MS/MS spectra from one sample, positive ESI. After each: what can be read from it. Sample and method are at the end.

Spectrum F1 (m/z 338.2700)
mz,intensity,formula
81.070,47,C6H9+
83.086,14,C6H11+
93.070,13,C7H9+
95.086,46,C7H11+
109.101,25,C8H13+
123.117,11,C9H15+
166.159,39,C11H20N+
278.247,12,C18H32NO+ (C2H4O2 lost)
296.258,31,C18H34NO2+ (C2H2O lost)
338.269,100,C20H36NO3+ precursor
Best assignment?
The ion is C20H36NO3+. Estimated probability 1.00. RT = 5.4 min

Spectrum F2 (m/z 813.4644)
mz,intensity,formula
85.029,67,C4H5O2+
109.101,37,C8H13+
127.112,52,C8H15O+
141.018,58,C6H5O4+
145.050,54,C6H9O4+
177.055,40,C10H9O3+
185.133,74,C14H17+
421.346,100,C30H45O+
422.350,35,
439.357,82,C30H47O2+
Identity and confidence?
C42H69O15+; most likely C42H68O15 as [M+H]+. No structure assigned. Estimated probability 0.91. RT = 3.9 min

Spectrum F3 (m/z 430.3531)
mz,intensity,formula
86.097,100,C5H12N+
87.100,7,
95.086,7,C7H11+
113.000,7,
119.086,40,C9H11+
132.102,52,C6H14NO2+
135.080,13,C9H11O+
366.337,23,C23H44NO2+ (CH2O2 + H2O lost)
367.340,7,
394.332,6,C24H44NO3+ (2 H2O lost)
Which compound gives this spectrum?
C24H48NO5+; most likely C24H47NO5 as [M+H]+. No structure assigned. Likely class: Carboxylic acids and derivatives. Estimated probability 0.96. RT = 5.1 min.
Chance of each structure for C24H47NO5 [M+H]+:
- CCCCCCCCC(O)C(O)CCCCCCCC(=O)NC(CC(C)C)C(=O)O (in silico) 0.13
- CCCCCCCCC(O)C(O)CCCCCCCC(=O)NC(C(=O)O)C(C)CC (in silico) 0.05
- something else 0.82

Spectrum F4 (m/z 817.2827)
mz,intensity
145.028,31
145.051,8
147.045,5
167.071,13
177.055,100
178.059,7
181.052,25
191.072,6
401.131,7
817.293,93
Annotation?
Unknown. RT = 4.3 min

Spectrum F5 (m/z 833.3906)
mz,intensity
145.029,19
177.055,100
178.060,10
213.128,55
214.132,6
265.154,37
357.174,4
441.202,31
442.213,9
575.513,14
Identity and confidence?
Not annotated. RT = 4.1 min

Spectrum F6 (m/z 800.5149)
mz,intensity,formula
85.029,64,C4H5O2+
97.030,14,
99.044,15,C5H7O2+
103.039,90,C4H7O3+
109.030,9,
127.039,100,C6H7O3+
145.050,63,C6H9O4+
163.060,74,C6H11O5+
187.063,10,C11H9NO2+•
307.102,16,C12H19O9+
Which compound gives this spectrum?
C42H74NO13+; most likely C42H70O13 as [M+NH4]+. No structure assigned. Estimated probability 0.96. RT = 4.3 min

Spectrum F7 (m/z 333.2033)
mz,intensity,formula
89.061,4,
91.054,13,C7H7+
95.086,4,C7H11+
109.102,3,
195.099,11,C9H16NaO3+
240.273,7,
296.336,4,
315.194,24,C18H28NaO3+ (H2O lost)
316.201,6,C18H29NaO3+•
333.203,100,C18H30NaO4+ precursor
What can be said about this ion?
C18H30NaO4+; most likely C18H30O4 as [M+Na]+. No structure assigned. Estimated probability 0.91. RT = 5.2 min

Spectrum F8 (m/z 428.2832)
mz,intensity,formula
75.027,24,C3H7S+
95.087,6,
102.056,7,
120.081,5,C8H10N+
149.027,18,C5H9O3S+
166.053,100,C5H12NO3S+
167.057,6,
318.278,12,C21H36NO+
364.285,98,C22H38NO3+ (CH4OS lost)
365.288,27,
Annotation?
C23H42NO4S+; most likely C23H41NO4S as [M+H]+. No structure assigned. Estimated probability 0.97. RT = 5.3 min

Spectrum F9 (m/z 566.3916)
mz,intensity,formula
81.070,15,C6H9+
95.086,14,C7H11+
107.086,20,C8H11+
135.117,45,C10H15+
153.128,100,C10H17O+
163.148,57,C12H19+
171.138,74,C10H19O2+
181.159,73,C12H21O+
199.169,73,C12H23O2+
200.176,16,
Which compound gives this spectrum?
C28H56NO10+; most likely C28H52O10 as [M+NH4]+. No structure assigned. Estimated probability 0.99. RT = 5.3 min.
Chance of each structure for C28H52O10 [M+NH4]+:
- CCCCCCCCCC(CC(=O)O)OC(=O)CC(CCCCCCC)OC1OC(CO)C(O)C(O)C1O (in silico) 0.09
- CCCCCCCCCC(CC(=O)OC(CCCCCCC)CC(=O)O)OC1OC(CO)C(O)C(O)C1O (in silico) 0.06
- something else 0.85

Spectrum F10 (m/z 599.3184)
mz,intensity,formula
81.070,12,C6H9+
83.086,12,C6H11+
93.070,4,C7H9+
95.086,16,C7H11+
97.102,9,C7H13+
109.102,10,
121.103,8,
135.119,10,
339.290,100,C21H39O3+
340.293,29,
What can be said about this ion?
Lipid LPI 18:1 (C27H51O12P, [M+H]+); chains and positions are not fixed. Estimated probability 0.92. RT = 5.1 min

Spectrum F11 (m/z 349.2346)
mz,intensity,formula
81.071,2,C6H9+
93.071,1,C7H9+
95.086,1,C7H11+
121.103,1,
129.055,4,C6H9O3+
136.052,4,C8H8O2+•
179.145,1,
288.209,1,
333.246,1,
349.235,100,C19H34NaO4+ precursor
Annotation?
C19H34NaO4+; most likely C19H34O4 as [M+Na]+. No structure assigned. Another ion of the same compound would help confirm this. Estimated probability 0.92. RT = 5.2 min

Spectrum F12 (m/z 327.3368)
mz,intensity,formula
81.070,9,C6H9+
95.086,13,C7H11+
97.101,8,C7H13+
109.101,9,C8H13+
125.096,53,C8H13O+
275.200,9,
293.211,11,
310.310,100,C20H40NO+ (NH3 lost)
311.313,26,
327.337,77,C20H43N2O+ precursor
What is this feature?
Formula C20H42N2O ([M+H]+), rings plus double bonds: 1. No structure assigned. RT = 5.1 min

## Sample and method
Species: Zea mays with Bacillus subtilis
Mass spectrometer: Q-Exactive
Study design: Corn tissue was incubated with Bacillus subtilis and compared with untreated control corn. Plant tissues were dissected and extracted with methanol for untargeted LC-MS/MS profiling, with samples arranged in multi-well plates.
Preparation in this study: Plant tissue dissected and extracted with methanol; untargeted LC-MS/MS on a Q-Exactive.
Extract: methanol
Treatment: Bacillus subtilis inoculation
Material: corn plant tissue
Title: Corn-Bacillus Interaction V
